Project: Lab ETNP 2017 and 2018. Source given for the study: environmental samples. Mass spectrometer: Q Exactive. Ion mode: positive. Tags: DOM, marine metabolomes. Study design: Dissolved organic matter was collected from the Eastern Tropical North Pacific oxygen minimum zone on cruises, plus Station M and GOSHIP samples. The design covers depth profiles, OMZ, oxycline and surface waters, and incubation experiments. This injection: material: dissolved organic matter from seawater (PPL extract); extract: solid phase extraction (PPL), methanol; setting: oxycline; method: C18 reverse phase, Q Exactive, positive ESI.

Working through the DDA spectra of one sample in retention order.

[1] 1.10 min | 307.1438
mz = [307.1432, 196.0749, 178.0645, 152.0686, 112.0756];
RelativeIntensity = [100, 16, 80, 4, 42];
label = ["C19H19N2O2+ (precursor)", "C13H10NO+ (loss of C6H9NO)", "C13H8N+ (loss of C6H11NO2)", "", "C6H10NO+ (loss of C13H9NO)"]
Assignment: Ion C19H19N2O2+; neutral C19H18N2O2, RDBE 12; structure open.

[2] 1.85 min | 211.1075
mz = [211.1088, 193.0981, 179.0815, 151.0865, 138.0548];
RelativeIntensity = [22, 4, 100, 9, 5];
label = ["C10H15N2O3+ (precursor)", "C10H13N2O2+ (loss of H2O)", "C9H11N2O2+ (loss of CH4O)", "C8H11N2O+ (loss of C2H4O2)", "C7H8NO2+ (loss of C3H7NO)"]
Assignment: The ion is C10H15N2O3+. Confidence 0.98.

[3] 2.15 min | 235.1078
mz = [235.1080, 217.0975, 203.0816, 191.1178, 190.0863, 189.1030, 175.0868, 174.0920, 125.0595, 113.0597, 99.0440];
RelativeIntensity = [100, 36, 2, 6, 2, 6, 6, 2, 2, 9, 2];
label = ["C12H15N2O3+ (precursor)", "C12H13N2O2+ (loss of H2O)", "C11H11N2O2+ (loss of CH4O)", "C11H15N2O+ (loss of CO2)", "C11H12NO2+ (loss of CH3NO)", "C11H13N2O+ (loss of CH2O2)", "C10H11N2O+ (loss of C2H4O2)", "C11H12NO+ (loss of CH3NO2)", "C7H9O2+ (loss of C5H6N2O)", "C6H9O2+ (loss of C6H6N2O)", "C5H7O2+ (loss of C7H8N2O)"]
Assignment: The ion is C12H15N2O3+. Confidence 1.00.

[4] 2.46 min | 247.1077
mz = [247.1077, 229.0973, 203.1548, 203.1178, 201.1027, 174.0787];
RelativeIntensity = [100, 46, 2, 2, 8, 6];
label = ["C13H15N2O3+ (precursor)", "C13H13N2O2+ (loss of H2O)", "", "C12H15N2O+ (loss of CO2)", "C12H13N2O+ (loss of CH2O2)", "C10H10N2O+•"]
Assignment: C13H15N2O3+; most likely C13H14N2O3 as [M+H]+. No structure assigned. Confidence 0.91.

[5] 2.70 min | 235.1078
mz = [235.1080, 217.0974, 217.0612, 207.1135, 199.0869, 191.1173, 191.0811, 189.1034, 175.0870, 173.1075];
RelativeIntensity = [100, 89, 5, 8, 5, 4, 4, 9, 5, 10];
label = ["C12H15N2O3+ (precursor)", "C12H13N2O2+ (loss of H2O)", "", "C11H15N2O2+ (loss of CO)", "C12H11N2O+ (loss of 2 H2O)", "C11H15N2O+ (loss of CO2)", "C10H11N2O2+ (loss of C2H4O)", "", "C10H11N2O+ (loss of C2H4O2)", "C11H13N2+ (loss of CH2O3)"]
Assignment: The ion is C12H15N2O3+. Confidence 1.00.

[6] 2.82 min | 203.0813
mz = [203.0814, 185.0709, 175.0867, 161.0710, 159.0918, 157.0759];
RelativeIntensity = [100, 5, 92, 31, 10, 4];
label = ["C11H11N2O2+ (precursor)", "C11H9N2O+ (loss of H2O)", "C10H11N2O+ (loss of CO)", "C9H9N2O+ (loss of C2H2O)", "C10H11N2+ (loss of CO2)", "C10H9N2+ (loss of CH2O2)"]
Assignment: The ion is C11H11N2O2+. Confidence 1.00.

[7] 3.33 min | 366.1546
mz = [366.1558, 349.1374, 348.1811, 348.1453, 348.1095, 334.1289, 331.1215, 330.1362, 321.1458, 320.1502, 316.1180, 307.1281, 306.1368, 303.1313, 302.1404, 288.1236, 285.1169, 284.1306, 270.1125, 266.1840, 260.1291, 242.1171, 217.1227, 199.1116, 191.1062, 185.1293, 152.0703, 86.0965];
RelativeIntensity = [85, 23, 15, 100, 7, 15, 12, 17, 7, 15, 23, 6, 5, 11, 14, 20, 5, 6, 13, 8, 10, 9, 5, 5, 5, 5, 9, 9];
label = ["C18H24NO7+ (precursor)", "", "", "C18H22NO6+ (loss of H2O)", "", "C17H20NO6+ (loss of CH4O)", "", "", "", "C17H22NO5+ (loss of CH2O2)", "C17H18NO5+ (loss of CH6O2)", "", "", "C13H21NO7+•", "", "C16H18NO4+ (loss of C2H6O3)", "", "", "C16H16NO3+ (loss of C2H8O4)", "", "C15H18NO3+ (loss of C3H6O4)", "C15H16NO2+ (loss of C3H8O5)", "C14H17O2+ (loss of C4H7NO5)", "C14H15O+ (loss of C4H9NO6)", "C12H15O2+ (loss of C6H9NO5)", "", "C8H10NO2+", "C5H12N+"]
Assignment: The ion is C18H24NO7+. Confidence 0.95.

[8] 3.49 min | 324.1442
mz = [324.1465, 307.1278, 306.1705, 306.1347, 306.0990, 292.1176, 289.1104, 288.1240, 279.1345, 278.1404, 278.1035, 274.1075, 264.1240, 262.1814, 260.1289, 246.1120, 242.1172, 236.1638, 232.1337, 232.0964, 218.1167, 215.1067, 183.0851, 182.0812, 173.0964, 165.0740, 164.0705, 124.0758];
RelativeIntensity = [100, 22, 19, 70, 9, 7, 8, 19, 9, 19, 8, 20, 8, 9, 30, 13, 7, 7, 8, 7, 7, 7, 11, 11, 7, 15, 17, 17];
label = ["C16H22NO6+ (precursor)", "", "", "C16H20NO5+ (loss of H2O)", "", "C15H18NO5+ (loss of CH4O)", "", "C16H18NO4+ (loss of 2 H2O)", "", "", "C14H16NO5+ (loss of C2H6O)", "C15H16NO4+ (loss of CH6O2)", "C14H18NO4+ (loss of C2H4O2)", "", "C15H18NO3+ (loss of CH2O2 + H2O)", "C14H16NO3+ (loss of C2H6O3)", "C15H16NO2+ (loss of CH6O4)", "C14H22NO2+ (loss of C2O4)", "C14H18NO2+ (loss of C2H4O4)", "C13H14NO3+ (loss of C3H8O3)", "C13H16NO2+ (loss of C3H6O4)", "C14H15O2+ (loss of C2H7NO4)", "", "C9H12NO3+ (loss of C7H10O3)", "C12H13O+ (loss of C4H9NO5)", "", "C9H10NO2+ (loss of C7H12O4)", "C7H10NO+"]
Assignment: The ion is C16H22NO6+. Confidence 0.97.

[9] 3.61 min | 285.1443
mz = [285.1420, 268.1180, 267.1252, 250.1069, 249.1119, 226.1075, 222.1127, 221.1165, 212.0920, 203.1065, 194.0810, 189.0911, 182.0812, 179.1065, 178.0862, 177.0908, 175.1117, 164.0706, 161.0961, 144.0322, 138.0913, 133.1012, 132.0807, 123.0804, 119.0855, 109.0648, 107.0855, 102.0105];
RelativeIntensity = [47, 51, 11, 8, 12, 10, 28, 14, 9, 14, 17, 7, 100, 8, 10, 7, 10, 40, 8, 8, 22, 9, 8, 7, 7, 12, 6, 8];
label = ["C13H21N2O5+ (precursor)", "C13H18NO5+ (loss of NH3)", "", "C13H16NO4+ (loss of H2O + NH3)", "", "C11H16NO4+ (loss of C2H5NO)", "C12H16NO3+ (loss of CH5NO2)", "", "C10H14NO4+ (loss of C3H7NO)", "", "C10H12NO3+ (loss of C3H9NO2)", "C12H13O2+ (loss of CH8N2O3)", "C9H12NO3+ (loss of C4H9NO2)", "C11H15O2+ (loss of C2H6N2O3)", "C10H12NO2+ (loss of C3H9NO3)", "C11H13O2+ (loss of C2H8N2O3)", "C12H15O+ (loss of CH6N2O4)", "C9H10NO2+ (loss of C4H11NO3)", "C11H13O+ (loss of C2H8N2O4)", "", "C8H12NO+ (loss of C5H9NO4)", "C10H13+ (loss of C3H8N2O5)", "C9H10N+ (loss of C4H11NO5)", "C8H11O+ (loss of C5H10N2O4)", "C9H11+ (loss of C4H10N2O5)", "C7H9O+ (loss of C6H12N2O4)", "C8H11+ (loss of C5H10N2O5)", ""]
Assignment: The ion is C13H21N2O5+. Confidence 1.00.

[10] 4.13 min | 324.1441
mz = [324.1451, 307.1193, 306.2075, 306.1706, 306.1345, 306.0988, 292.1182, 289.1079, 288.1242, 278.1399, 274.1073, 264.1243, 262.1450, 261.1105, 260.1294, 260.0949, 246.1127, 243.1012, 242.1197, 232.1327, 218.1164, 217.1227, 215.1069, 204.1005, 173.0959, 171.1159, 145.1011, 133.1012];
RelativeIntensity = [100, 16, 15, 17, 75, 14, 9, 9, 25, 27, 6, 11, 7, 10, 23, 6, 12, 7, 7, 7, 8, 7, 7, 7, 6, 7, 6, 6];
label = ["C16H22NO6+ (precursor)", "", "", "", "C16H20NO5+ (loss of H2O)", "", "C15H18NO5+ (loss of CH4O)", "C16H17O5+ (loss of H2O + NH3)", "C16H18NO4+ (loss of 2 H2O)", "C15H20NO4+ (loss of CH2O2)", "C15H16NO4+ (loss of CH6O2)", "", "", "", "", "", "C14H16NO3+ (loss of C2H6O3)", "C15H15O3+ (loss of CH7NO3)", "", "C14H18NO2+ (loss of C2H4O4)", "", "C14H17O2+ (loss of C2H5NO4)", "C14H15O2+ (loss of C2H7NO4)", "", "C12H13O+ (loss of C4H9NO5)", "C13H15+ (loss of C3H7NO6)", "C11H13+ (loss of C5H9NO6)", "C10H13+ (loss of C6H9NO6)"]
Assignment: The ion is C16H22NO6+. Confidence 1.00.

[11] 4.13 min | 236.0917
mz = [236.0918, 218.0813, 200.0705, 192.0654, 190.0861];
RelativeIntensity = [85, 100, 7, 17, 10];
label = ["C12H14NO4+ (precursor)", "C12H12NO3+ (loss of H2O)", "C12H10NO2+ (loss of 2 H2O)", "C10H10NO3+ (loss of C2H4O)", "C11H12NO2+ (loss of CH2O2)"]
Assignment: The ion is C12H14NO4+. Confidence 1.00.

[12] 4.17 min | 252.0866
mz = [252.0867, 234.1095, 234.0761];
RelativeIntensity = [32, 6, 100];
label = ["C12H14NO5+ (precursor)", "", "C12H12NO4+ (loss of H2O)"]
Assignment: The ion is C12H14NO5+. Confidence 1.00.

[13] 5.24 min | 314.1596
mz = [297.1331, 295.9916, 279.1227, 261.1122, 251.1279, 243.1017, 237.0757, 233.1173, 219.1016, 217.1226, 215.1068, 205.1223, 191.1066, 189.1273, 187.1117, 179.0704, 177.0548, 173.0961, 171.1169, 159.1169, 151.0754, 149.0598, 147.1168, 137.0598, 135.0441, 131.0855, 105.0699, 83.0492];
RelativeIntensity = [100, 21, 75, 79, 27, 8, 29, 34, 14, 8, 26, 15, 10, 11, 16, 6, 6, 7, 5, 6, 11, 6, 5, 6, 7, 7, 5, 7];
label = ["C15H21O6+ (loss of NH3)", "", "C15H19O5+ (loss of H2O + NH3)", "C15H17O4+ (loss of 2 H2O + NH3)", "C14H19O4+ (loss of CH5NO2)", "C15H15O3+ (loss of H9NO3)", "", "C14H17O3+ (loss of CH7NO3)", "C13H15O3+ (loss of C2H9NO3)", "C14H17O2+ (loss of CH7NO4)", "C14H15O2+ (loss of CH9NO4)", "C13H17O2+ (loss of C2H7NO4)", "C12H15O2+ (loss of C3H9NO4)", "", "C13H15O+ (loss of C2H9NO5)", "C10H11O3+ (loss of C5H13NO3)", "", "C12H13O+ (loss of C3H11NO5)", "", "C12H15+ (loss of C3H9NO6)", "C9H11O2+ (loss of C6H13NO4)", "", "C11H15+ (loss of C4H9NO6)", "C8H9O2+ (loss of C7H15NO4)", "", "C10H11+ (loss of C5H13NO6)", "C8H9+", ""]
Assignment: Level 3: related to the [M+NH4]+ ion of Ambrosic acid, C=C(C(=O)O)C1CC2(C)C(=O)CCC23OC1CC3C, with +O2 (+31.9898 Da). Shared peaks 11, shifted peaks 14. Ion C15H24NO6+, neutral C15H20O6. The link is tentative.

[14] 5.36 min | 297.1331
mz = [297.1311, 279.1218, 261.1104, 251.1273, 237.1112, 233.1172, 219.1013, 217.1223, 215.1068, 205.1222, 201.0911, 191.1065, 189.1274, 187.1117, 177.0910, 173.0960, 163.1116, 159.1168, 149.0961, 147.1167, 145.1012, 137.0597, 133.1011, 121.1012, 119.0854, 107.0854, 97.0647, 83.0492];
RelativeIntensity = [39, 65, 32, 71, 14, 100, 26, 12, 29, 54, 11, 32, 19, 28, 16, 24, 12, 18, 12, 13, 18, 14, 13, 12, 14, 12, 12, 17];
label = ["C15H21O6+ (precursor)", "C15H19O5+ (loss of H2O)", "", "C14H19O4+ (loss of CH2O2)", "", "C14H17O3+ (loss of CH2O2 + H2O)", "", "C14H17O2+ (loss of CH4O4)", "C14H15O2+ (loss of CH6O4)", "C13H17O2+ (loss of C2H4O4)", "", "C12H15O2+ (loss of C3H6O4)", "C13H17O+ (loss of C2H4O5)", "C13H15O+ (loss of C2H6O5)", "C11H13O2+ (loss of C4H8O4)", "C12H13O+ (loss of C3H8O5)", "C11H15O+ (loss of C4H6O5)", "", "C10H13O+ (loss of C5H8O5)", "C11H15+ (loss of C4H6O6)", "C11H13+ (loss of C4H8O6)", "", "C10H13+ (loss of C5H8O6)", "C9H13+ (loss of C6H8O6)", "C9H11+ (loss of C6H10O6)", "C8H11+ (loss of C7H10O6)", "C6H9O+", "C5H7O+"]
Assignment: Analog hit: a known compound | CC1C(=O)OC2C1CCC1(C)C(=O)C(=O)C(O)C(C)C21 | [M+H]+ | delta +15.9949 | +O. (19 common, 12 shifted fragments) So [M+H]+ of C15H20O6. The formula is firmer than the structure.

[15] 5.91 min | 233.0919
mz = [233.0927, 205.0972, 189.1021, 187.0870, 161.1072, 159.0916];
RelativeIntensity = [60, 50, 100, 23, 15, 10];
label = ["C12H13N2O3+ (precursor)", "C11H13N2O2+ (loss of CO)", "C11H13N2O+ (loss of CO2)", "C11H11N2O+ (loss of CH2O2)", "C10H13N2+ (loss of C2O3)", "C10H11N2+ (loss of C2H2O3)"]
Assignment: C12H13N2O3+; most likely C12H12N2O3 as [M+H]+. No structure assigned. Class: Diazanaphthalenes. Confidence 0.88.
Ranked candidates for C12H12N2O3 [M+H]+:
- 4,6,7-trimethyl-3-oxoquinoxaline-2-carboxylic acid, Cc1cc2nc(C(=O)O)c(=O)n(C)c2cc1C (0.12)
- 2-(6,7-dimethyl-3-oxo-4H-quinoxalin-2-yl)acetic acid, Cc1cc2nc(CC(=O)O)c(=O)[nH]c2cc1C (0.07)
- none of these (0.81)

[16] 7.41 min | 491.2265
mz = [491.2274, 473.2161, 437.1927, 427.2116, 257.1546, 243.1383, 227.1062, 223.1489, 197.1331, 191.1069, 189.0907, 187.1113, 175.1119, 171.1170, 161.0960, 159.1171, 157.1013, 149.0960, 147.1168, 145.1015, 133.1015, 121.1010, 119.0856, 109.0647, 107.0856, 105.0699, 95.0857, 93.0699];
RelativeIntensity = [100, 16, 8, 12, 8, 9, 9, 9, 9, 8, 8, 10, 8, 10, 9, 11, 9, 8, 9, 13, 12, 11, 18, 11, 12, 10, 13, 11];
label = ["C26H35O9+ (precursor)", "C26H33O8+ (loss of H2O)", "", "C25H31O6+ (loss of CH2O2 + H2O)", "C17H21O2+", "C16H19O2+", "C15H15O2+", "C17H19+", "C15H17+", "C12H15O2+", "C12H13O2+", "C13H15O+", "C12H15O+", "C13H15+", "C11H13O+", "C12H15+", "C12H13+", "C10H13O+", "C11H15+", "C11H13+", "C10H13+", "C9H13+", "C9H11+", "C7H9O+", "C8H11+", "C8H9+", "C7H11+", "C7H9+"]
Assignment: Tentative composition C26H35O9+. Confidence 0.85.

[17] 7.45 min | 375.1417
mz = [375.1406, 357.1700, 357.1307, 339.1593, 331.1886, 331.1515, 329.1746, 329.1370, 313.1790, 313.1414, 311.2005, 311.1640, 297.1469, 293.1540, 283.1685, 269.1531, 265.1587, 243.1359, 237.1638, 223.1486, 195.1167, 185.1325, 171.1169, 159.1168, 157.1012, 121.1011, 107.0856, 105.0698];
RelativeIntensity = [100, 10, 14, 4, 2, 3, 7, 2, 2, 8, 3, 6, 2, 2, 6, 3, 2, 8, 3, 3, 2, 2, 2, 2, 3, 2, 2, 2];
label = ["C18H24NaO7+ (precursor)", "", "C18H22NaO6+ (loss of H2O)", "", "", "C17H24NaO5+ (loss of CO2)", "", "C17H22NaO5+ (loss of CH2O2)", "", "C17H22NaO4+ (loss of CH2O3)", "", "", "C17H22NaO3+ (loss of CH2O4)", "", "", "", "", "C14H20NaO2+ (loss of C4H4O5)", "", "C17H19+ (loss of CH5NaO7)", "C15H15+ (loss of C3H9NaO7)", "C14H17+ (loss of C4H7NaO7)", "C13H15+", "C12H15+", "C12H13+", "C9H13+", "C8H11+", "C8H9+"]
Assignment: The ion is C18H24NaO7+. Confidence 0.93.

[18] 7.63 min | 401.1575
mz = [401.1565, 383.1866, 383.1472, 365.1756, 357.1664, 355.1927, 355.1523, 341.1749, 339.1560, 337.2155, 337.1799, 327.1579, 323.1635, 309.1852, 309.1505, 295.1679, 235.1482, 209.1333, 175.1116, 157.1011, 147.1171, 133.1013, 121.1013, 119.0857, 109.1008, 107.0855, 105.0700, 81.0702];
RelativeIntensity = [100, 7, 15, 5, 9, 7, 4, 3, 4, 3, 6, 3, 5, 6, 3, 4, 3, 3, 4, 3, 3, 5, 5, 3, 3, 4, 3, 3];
label = ["C20H26NaO7+ (precursor)", "", "C20H24NaO6+ (loss of H2O)", "", "C19H26NaO5+ (loss of CO2)", "", "C19H24NaO5+ (loss of CH2O2)", "", "C19H24NaO4+ (loss of CH2O3)", "", "", "", "", "", "", "C18H24NaO2+ (loss of C2H2O5)", "C18H19+ (loss of C2H7NaO7)", "C16H17+ (loss of C4H9NaO7)", "C12H15O+", "C12H13+", "C11H15+", "C10H13+", "C9H13+", "C9H11+", "C8H13+", "C8H11+", "C8H9+", "C6H9+"]
Assignment: C20H26NaO7+; most likely C20H26O7 as [M+Na]+. No structure assigned. Confidence 0.99.

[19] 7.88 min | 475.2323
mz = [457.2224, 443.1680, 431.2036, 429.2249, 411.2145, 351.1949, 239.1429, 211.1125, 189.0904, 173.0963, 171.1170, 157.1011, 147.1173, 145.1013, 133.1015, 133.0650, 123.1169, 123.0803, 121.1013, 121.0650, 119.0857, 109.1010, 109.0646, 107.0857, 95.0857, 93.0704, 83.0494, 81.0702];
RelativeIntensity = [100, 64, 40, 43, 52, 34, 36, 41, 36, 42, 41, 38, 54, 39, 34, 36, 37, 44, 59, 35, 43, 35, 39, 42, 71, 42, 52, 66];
label = ["C26H33O7+ (loss of H2O)", "", "", "", "", "C23H27O3+ (loss of C3H8O5)", "C17H19O+", "C15H15O+", "C12H13O2+", "C12H13O+", "C13H15+", "C12H13+", "C11H15+", "C11H13+", "C10H13+", "C9H9O+", "C9H15+", "C8H11O+", "C9H13+", "C8H9O+", "C9H11+", "C8H13+", "C7H9O+", "C8H11+", "C7H11+", "C7H9+", "C5H7O+", "C6H9+"]
Assignment: The ion is C26H35O8+. Confidence 0.98.
Ranked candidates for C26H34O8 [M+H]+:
- Terretonin D, C=C1CC2C3(C)CCC(=O)C(C)(C)C3C(=O)C(O)C2(C)C2C(=O)OC(C)(C(=O)OC)C(=O)C12C (0.18)
- Terreustoxin E, C=C1CC2C3(C)CCC(=O)C(C)(C)C3C(=O)C(O)C2(C)C2(C(=O)OC)C(=O)C(C)OC(=O)C12C (0.10)
- none of these (0.72)

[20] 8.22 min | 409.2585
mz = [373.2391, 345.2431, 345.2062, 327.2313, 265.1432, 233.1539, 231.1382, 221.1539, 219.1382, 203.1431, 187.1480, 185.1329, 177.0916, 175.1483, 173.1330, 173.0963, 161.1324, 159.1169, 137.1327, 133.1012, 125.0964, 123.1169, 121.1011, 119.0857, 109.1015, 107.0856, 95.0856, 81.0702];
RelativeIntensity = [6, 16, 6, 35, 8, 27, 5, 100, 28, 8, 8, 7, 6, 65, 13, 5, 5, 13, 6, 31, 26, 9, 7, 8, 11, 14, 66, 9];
label = ["", "C22H33O3+ (loss of CH2O2 + H2O)", "C21H29O4+ (loss of C2H8O2)", "C22H31O2+ (loss of CH6O4)", "C15H21O4+ (loss of C8H16O2)", "C15H21O2+ (loss of C8H16O4)", "C15H19O2+ (loss of C8H18O4)", "C14H21O2+ (loss of C9H16O4)", "C14H19O2+ (loss of C9H18O4)", "C14H19O+", "C14H19+", "C14H17+", "C11H13O2+", "C13H19+", "C13H17+", "C12H13O+", "C12H17+", "C12H15+", "C10H17+", "C10H13+", "C8H13O+", "C9H15+", "C9H13+", "C9H11+", "C8H13+", "C8H11+", "C7H11+", "C6H9+"]
Assignment: C23H37O6+; most likely C23H36O6 as [M+H]+. No structure assigned. Confidence 0.96.
